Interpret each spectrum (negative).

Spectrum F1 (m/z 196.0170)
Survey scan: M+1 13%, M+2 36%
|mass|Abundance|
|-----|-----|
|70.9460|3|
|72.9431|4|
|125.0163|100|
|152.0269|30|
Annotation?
Ion C9H7ClNO2-, likely [M-H]- of C9H8ClNO2; structure open. Retention time: 99 s. Energy setting: 30.
Possible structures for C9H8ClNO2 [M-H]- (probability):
3-(4-chlorophenyl)-2-iminopropanoic acid, N=C(Cc1ccc(Cl)cc1)C(=O)O, p=0.11
O=C(O)C=NCc1ccc(Cl)cc1 (in silico), p=0.10
none of these, p=0.79

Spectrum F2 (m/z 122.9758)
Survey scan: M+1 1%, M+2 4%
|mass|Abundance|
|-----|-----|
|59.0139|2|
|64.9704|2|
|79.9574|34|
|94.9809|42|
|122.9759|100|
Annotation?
Ion C2H3O4S-, likely [M-H]- of C2H4O4S; structure open. Likely class: Organic sulfonic acids and derivatives. Retention time: 102 s. Energy setting: 30.
Possible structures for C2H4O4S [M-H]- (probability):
Sulfoacetaldehyde, O=CCS(=O)(=O)O, p=0.48
oxirane-2-sulfonic acid, O=S(=O)(O)C1CO1, p=0.04
none of these, p=0.48

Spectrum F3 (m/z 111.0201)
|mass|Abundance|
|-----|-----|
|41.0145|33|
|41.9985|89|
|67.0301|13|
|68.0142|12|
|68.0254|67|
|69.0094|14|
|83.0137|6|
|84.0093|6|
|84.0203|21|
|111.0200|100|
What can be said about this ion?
Ion C4H3N2O2-, likely [M-H]- of C4H4N2O2; structure open. Retention time: 102 s. Energy setting: 30.
Possible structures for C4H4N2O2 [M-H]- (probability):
Uracil, O=c1cc[nH]c(=O)[nH]1, p=0.19
4-hydroxy-1H-pyrimidin-6-one, O=c1cc(O)nc[nH]1, p=0.11
none of these, p=0.70

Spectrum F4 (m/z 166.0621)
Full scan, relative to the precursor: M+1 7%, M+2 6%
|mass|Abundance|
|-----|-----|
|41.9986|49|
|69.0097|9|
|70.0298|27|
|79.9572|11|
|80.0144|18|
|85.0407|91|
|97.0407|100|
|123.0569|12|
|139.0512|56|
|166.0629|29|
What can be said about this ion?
Composition C7H8N3O2-; not identified further. Retention time: 102 s. Energy setting: 30.

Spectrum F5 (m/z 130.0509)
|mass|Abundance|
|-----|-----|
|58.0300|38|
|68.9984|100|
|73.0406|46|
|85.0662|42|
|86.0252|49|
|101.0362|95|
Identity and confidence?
Composition C5H8NO3-; not identified further. Retention time: 103 s. Energy setting: 30.

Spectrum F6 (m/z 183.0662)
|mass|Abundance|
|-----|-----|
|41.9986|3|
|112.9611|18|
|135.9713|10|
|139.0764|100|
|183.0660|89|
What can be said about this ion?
Ion C9H11O4-, likely [M-H]- of C9H12O4; structure open. Retention time: 103 s. Energy setting: 30.

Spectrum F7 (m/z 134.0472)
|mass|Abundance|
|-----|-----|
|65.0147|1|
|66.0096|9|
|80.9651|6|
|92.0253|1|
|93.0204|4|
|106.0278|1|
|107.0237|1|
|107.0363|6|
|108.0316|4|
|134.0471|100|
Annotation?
Ion C5H4N5-, likely [M-H]- of C5H5N5; structure open. Retention time: 103 s. Energy setting: 30.

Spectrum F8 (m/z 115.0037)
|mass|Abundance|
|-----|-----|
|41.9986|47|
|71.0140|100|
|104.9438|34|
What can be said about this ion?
Composition C4H3O4-; not identified further. Retention time: 103 s. Energy setting: 30.

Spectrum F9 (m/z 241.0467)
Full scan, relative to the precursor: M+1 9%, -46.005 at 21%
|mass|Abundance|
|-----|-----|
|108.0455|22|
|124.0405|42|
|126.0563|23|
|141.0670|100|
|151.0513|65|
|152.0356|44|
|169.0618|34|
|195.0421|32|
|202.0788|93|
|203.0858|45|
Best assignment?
Composition C9H9N2O6-; not identified further. Likely class: Carboxylic acids and derivatives. Retention time: 104 s. Energy setting: 30.

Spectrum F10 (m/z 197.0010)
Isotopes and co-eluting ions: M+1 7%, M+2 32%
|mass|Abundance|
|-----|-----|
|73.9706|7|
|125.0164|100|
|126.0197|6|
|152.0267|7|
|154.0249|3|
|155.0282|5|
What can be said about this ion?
Ion C9H6ClO3-, likely [M-H]- of C9H7ClO3; structure open. Likely class: Benzene and substituted derivatives. Retention time: 104 s. Energy setting: 30.
Possible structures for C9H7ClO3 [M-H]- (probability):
3-(4-chlorophenyl)-2-oxopropanoic acid, O=C(O)C(=O)Cc1ccc(Cl)cc1, p=0.06
3-(3-chlorophenyl)-2-oxopropanoic acid, O=C(O)C(=O)Cc1cccc(Cl)c1, p=0.04
none of these, p=0.90

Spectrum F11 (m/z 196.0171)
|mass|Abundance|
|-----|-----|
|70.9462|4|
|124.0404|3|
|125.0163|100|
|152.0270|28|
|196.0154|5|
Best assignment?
Ion C9H7ClNO2-, likely [M-H]- of C9H8ClNO2; structure open. Retention time: 105 s. Energy setting: 30.
Possible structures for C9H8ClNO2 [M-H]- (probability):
3-(4-chlorophenyl)-2-iminopropanoic acid, N=C(Cc1ccc(Cl)cc1)C(=O)O, p=0.11
O=C(O)C=NCc1ccc(Cl)cc1 (in silico), p=0.10
none of these, p=0.79

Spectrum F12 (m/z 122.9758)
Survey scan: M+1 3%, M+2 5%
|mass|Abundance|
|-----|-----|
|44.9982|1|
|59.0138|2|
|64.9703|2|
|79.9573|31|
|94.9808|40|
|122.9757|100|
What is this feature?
Ion C2H3O4S-, likely [M-H]- of C2H4O4S; structure open. Likely class: Organic sulfonic acids and derivatives. Retention time: 107 s. Energy setting: 30.
Possible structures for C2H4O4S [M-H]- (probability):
Sulfoacetaldehyde, O=CCS(=O)(=O)O, p=0.48
oxirane-2-sulfonic acid, O=S(=O)(O)C1CO1, p=0.04
none of these, p=0.48

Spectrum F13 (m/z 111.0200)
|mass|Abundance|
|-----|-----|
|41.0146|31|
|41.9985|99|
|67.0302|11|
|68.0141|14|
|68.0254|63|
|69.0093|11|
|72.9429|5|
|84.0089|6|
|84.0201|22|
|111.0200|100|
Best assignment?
Ion C4H3N2O2-, likely [M-H]- of C4H4N2O2; structure open. Retention time: 107 s. Energy setting: 30.
Possible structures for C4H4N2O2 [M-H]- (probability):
Uracil, O=c1cc[nH]c(=O)[nH]1, p=0.19
4-hydroxy-1H-pyrimidin-6-one, O=c1cc(O)nc[nH]1, p=0.11
none of these, p=0.70

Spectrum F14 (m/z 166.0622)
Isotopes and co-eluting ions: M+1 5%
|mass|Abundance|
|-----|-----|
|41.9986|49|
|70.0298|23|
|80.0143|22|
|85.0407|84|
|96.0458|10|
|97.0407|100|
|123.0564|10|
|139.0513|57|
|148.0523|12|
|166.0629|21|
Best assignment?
Composition C7H8N3O2-; not identified further. Retention time: 108 s. Energy setting: 30.

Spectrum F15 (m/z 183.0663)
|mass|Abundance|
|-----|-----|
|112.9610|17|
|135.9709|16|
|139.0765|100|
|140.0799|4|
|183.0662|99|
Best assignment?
Ion C9H11O4-, likely [M-H]- of C9H12O4; structure open. Retention time: 109 s. Energy setting: 30.

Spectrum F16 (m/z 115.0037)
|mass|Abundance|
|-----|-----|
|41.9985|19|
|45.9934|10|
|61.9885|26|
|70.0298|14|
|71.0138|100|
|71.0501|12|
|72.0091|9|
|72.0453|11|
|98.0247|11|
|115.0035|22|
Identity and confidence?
Composition C4H3O4-; not identified further. Retention time: 109 s. Energy setting: 30.

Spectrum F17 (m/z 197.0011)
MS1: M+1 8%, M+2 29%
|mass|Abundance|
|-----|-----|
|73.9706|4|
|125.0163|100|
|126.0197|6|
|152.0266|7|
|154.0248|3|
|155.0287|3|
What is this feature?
Ion C9H6ClO3-, likely [M-H]- of C9H7ClO3; structure open. Likely class: Benzene and substituted derivatives. Retention time: 110 s. Energy setting: 30.
Possible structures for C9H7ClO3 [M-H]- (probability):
3-(4-chlorophenyl)-2-oxopropanoic acid, O=C(O)C(=O)Cc1ccc(Cl)cc1, p=0.06
3-(3-chlorophenyl)-2-oxopropanoic acid, O=C(O)C(=O)Cc1cccc(Cl)c1, p=0.04
none of these, p=0.90

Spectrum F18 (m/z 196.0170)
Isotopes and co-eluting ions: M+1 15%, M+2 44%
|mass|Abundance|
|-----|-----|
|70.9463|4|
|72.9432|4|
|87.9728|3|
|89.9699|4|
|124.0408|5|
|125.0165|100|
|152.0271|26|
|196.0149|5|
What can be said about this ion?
Ion C9H7ClNO2-, likely [M-H]- of C9H8ClNO2; structure open. Retention time: 111 s. Energy setting: 30.
Possible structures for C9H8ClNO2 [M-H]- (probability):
3-(4-chlorophenyl)-2-iminopropanoic acid, N=C(Cc1ccc(Cl)cc1)C(=O)O, p=0.11
O=C(O)C=NCc1ccc(Cl)cc1 (in silico), p=0.10
none of these, p=0.79

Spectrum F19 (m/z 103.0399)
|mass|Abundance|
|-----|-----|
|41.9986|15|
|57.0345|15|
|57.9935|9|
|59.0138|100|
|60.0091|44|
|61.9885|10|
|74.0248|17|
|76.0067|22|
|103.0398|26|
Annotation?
Composition C4H7O3-; not identified further. Retention time: 111 s. Energy setting: 30.

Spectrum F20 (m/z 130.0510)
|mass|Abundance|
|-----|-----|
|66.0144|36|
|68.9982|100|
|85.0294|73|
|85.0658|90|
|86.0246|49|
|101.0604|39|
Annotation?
Composition C5H8NO3-; not identified further. Retention time: 112 s. Energy setting: 30.

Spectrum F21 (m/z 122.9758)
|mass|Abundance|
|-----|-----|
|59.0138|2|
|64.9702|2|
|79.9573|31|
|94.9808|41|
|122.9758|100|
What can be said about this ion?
Ion C2H3O4S-, likely [M-H]- of C2H4O4S; structure open. Likely class: Organic sulfonic acids and derivatives. Retention time: 112 s. Energy setting: 30.
Possible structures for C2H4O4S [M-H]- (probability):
Sulfoacetaldehyde, O=CCS(=O)(=O)O, p=0.48
oxirane-2-sulfonic acid, O=S(=O)(O)C1CO1, p=0.04
none of these, p=0.48

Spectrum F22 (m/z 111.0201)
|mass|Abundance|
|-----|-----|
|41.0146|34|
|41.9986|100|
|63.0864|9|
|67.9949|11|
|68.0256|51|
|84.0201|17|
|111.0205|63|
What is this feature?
Ion C4H3N2O2-, likely [M-H]- of C4H4N2O2; structure open. Retention time: 113 s. Energy setting: 30.
Possible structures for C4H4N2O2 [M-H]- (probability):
Uracil, O=c1cc[nH]c(=O)[nH]1, p=0.19
4-hydroxy-1H-pyrimidin-6-one, O=c1cc(O)nc[nH]1, p=0.11
none of these, p=0.70

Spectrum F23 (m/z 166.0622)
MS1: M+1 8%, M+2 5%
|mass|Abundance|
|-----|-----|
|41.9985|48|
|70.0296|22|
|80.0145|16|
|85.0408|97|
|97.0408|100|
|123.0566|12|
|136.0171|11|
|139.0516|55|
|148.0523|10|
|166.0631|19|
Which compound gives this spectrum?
Composition C7H8N3O2-; not identified further. Retention time: 114 s. Energy setting: 30.

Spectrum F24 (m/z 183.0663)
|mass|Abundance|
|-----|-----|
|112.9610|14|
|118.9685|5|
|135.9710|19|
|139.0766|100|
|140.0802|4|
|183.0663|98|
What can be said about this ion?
Ion C9H11O4-, likely [M-H]- of C9H12O4; structure open. Retention time: 114 s. Energy setting: 30.

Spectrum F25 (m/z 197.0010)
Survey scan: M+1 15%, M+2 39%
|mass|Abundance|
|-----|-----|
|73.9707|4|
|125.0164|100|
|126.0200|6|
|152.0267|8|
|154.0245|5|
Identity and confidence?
Ion C9H6ClO3-, likely [M-H]- of C9H7ClO3; structure open. Likely class: Benzene and substituted derivatives. Retention time: 116 s. Energy setting: 30.
Possible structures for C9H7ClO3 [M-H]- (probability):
3-(4-chlorophenyl)-2-oxopropanoic acid, O=C(O)C(=O)Cc1ccc(Cl)cc1, p=0.06
3-(3-chlorophenyl)-2-oxopropanoic acid, O=C(O)C(=O)Cc1cccc(Cl)c1, p=0.04
none of these, p=0.90

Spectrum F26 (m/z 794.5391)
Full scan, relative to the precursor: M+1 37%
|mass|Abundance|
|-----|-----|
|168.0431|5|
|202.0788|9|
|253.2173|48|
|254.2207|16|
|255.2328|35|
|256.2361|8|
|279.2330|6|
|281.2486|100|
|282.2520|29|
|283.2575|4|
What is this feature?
Unknown. Retention time: 117 s. Energy setting: 30.

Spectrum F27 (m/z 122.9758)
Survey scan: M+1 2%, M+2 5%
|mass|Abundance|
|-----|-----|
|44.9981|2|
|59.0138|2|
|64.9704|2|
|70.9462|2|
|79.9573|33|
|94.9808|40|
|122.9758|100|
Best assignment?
Ion C2H3O4S-, likely [M-H]- of C2H4O4S; structure open. Likely class: Organic sulfonic acids and derivatives. Retention time: 118 s. Energy setting: 30.
Possible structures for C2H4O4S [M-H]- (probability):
Sulfoacetaldehyde, O=CCS(=O)(=O)O, p=0.48
oxirane-2-sulfonic acid, O=S(=O)(O)C1CO1, p=0.04
none of these, p=0.48

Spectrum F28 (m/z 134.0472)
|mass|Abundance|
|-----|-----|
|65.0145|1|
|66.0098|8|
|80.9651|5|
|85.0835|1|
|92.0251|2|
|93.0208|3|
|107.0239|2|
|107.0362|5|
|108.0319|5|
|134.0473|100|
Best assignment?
Composition C5H4N5-; not identified further. Retention time: 119 s. Energy setting: 30.

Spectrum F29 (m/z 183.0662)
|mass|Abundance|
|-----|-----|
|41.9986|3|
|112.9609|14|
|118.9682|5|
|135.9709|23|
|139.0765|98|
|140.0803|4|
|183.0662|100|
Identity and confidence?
Ion C9H11O4-, likely [M-H]- of C9H12O4; structure open. Retention time: 119 s. Energy setting: 30.

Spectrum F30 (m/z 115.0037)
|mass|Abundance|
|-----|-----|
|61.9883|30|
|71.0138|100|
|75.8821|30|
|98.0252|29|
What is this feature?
Composition C4H3O4-; not identified further. Retention time: 120 s. Energy setting: 30.

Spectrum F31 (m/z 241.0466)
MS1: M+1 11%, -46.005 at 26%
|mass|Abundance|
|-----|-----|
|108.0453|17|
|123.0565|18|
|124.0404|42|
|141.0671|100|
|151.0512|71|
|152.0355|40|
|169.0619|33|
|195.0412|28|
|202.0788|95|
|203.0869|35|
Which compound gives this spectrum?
Composition C9H9N2O6-; not identified further. Retention time: 120 s. Energy setting: 30.

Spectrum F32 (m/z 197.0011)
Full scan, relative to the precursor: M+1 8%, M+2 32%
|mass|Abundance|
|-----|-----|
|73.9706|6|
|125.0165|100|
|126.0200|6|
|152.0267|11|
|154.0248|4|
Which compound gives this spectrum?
Ion C9H6ClO3-, likely [M-H]- of C9H7ClO3; structure open. Likely class: Benzene and substituted derivatives. Retention time: 121 s. Energy setting: 30.
Possible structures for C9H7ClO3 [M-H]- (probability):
3-(4-chlorophenyl)-2-oxopropanoic acid, O=C(O)C(=O)Cc1ccc(Cl)cc1, p=0.06
3-(3-chlorophenyl)-2-oxopropanoic acid, O=C(O)C(=O)Cc1cccc(Cl)c1, p=0.04
none of these, p=0.90

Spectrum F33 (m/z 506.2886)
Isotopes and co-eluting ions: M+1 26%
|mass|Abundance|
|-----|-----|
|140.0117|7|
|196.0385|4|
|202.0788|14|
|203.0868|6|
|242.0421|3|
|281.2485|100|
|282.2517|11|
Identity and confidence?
Ion C24H45NO8P-, likely [M-H]- of C24H46NO8P; structure open. Likely class: Glycerophospholipids. Retention time: 121 s. Energy setting: 30.
Possible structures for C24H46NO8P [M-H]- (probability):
CCCCCCCCC=CCCCCCCCC(=O)OCC(COP(=O)(O)OCCN)OC=O (in silico), p=0.09
CCCCCCCCC=CCCCCCCCC(=O)OC(COC=O)COP(=O)(O)OCCN (in silico), p=0.08
none of these, p=0.83

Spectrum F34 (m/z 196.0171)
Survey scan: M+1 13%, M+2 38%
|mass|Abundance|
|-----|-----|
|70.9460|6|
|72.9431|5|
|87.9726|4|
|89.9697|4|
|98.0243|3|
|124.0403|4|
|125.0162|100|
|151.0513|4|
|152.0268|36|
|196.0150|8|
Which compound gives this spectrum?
Ion C9H7ClNO2-, likely [M-H]- of C9H8ClNO2; structure open. Retention time: 122 s. Energy setting: 30.
Possible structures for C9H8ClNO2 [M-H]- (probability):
3-(4-chlorophenyl)-2-iminopropanoic acid, N=C(Cc1ccc(Cl)cc1)C(=O)O, p=0.11
O=C(O)C=NCc1ccc(Cl)cc1 (in silico), p=0.10
none of these, p=0.79

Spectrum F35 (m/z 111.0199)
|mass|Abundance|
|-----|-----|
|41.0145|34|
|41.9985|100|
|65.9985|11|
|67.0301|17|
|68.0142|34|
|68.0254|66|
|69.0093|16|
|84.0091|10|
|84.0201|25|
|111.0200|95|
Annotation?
Composition C4H3N2O2-; not identified further. Retention time: 123 s. Energy setting: 30.

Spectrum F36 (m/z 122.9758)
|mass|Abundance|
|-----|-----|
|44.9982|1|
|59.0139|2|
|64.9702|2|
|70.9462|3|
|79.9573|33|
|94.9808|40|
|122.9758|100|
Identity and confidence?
Ion C2H3O4S-, likely [M-H]- of C2H4O4S; structure open. Likely class: Organic sulfonic acids and derivatives. Retention time: 123 s. Energy setting: 30.
Possible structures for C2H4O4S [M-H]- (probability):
Sulfoacetaldehyde, O=CCS(=O)(=O)O, p=0.48
oxirane-2-sulfonic acid, O=S(=O)(O)C1CO1, p=0.04
none of these, p=0.48

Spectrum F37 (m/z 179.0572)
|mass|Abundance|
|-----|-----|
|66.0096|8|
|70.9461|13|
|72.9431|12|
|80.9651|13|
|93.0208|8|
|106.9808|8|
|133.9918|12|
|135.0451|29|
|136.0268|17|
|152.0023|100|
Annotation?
Not annotated. Retention time: 124 s. Energy setting: 30.

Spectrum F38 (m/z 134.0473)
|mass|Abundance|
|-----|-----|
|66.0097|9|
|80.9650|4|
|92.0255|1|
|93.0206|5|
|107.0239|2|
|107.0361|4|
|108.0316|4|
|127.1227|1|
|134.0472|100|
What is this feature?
Ion C5H4N5-, likely [M-H]- of C5H5N5; structure open. Retention time: 124 s. Energy setting: 30.

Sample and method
Mass spectrometer: Thermo Orbitrap Exploris 120
Preparation in this study: Cells scraped in cold 80% methanol, sonicated, dried under nitrogen, reconstituted; HILIC (BEH Amide) negative-mode Orbitrap Exploris 120, m/z 70-1050, MS2 HCD; pooled QC injected every 10 runs.
Run type: pooled QC
Sample: chromatography: HILIC; ACQUITY UPLC BEH Amide (150 x 2.1 mm, 1.7 μm); material: Tumor cells
Title: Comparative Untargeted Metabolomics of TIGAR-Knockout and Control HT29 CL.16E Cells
